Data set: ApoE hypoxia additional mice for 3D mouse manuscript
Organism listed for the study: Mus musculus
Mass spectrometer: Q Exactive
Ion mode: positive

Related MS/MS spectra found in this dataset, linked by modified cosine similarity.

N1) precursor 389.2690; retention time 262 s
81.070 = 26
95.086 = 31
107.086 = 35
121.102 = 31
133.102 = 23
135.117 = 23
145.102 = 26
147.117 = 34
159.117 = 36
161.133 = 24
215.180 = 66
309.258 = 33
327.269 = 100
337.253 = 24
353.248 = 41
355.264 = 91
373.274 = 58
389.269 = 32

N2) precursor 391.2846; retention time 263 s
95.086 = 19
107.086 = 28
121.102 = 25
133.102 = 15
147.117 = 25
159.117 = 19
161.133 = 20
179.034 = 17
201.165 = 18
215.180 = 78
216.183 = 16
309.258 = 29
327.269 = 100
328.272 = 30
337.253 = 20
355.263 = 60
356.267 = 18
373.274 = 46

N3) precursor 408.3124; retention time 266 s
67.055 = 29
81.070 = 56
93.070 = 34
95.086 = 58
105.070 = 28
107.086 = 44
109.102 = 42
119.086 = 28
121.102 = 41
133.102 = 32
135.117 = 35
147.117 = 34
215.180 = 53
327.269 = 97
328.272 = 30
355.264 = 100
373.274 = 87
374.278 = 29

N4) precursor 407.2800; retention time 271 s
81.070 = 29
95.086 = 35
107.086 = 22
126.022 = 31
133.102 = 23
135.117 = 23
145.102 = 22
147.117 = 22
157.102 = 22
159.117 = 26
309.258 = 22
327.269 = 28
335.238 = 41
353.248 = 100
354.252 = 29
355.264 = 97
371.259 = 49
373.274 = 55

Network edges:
N2 vs N1: delta m/z 2.016, +H2
N3 vs N2: delta m/z 17.028, +H3N
N4 vs N1: delta m/z 18.011, +H2O

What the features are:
N2: Putatively 12-Ketolithocholic acid (C24H38O4, [M+H]+): CC(CCC(=O)O)C1CCC2C3CCC4CC(O)CCC4(C)C3CC(=O)C12C
N1: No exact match. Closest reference: methyl (3alpha)-3-hydroxy-12-oxocholan-24-oate, COC(=O)CCC(C)C1CCC2C3CCC4CC(O)CCC4(C)C3CC(=O)C12C ([M+H]+ 405.2999), shifted by -16.0313 (-CH4). Formula C24H36O4, [M+H]+. The scaffold is a hypothesis.
N3: Tentative: 12-Ketolithocholic acid (C24H38O4, [M+NH4]+), CC(CCC(=O)O)C1CCC2C3CCC4CC(O)CCC4(C)C3CC(=O)C12C, or a close isomer.
N4: [M+H]+ of C24H38O5; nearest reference CC(CCC(=O)O)C1CCC2C3C(=O)C(O)C4CC(O)CCC4(C)C3CCC12C, or a close isomer.
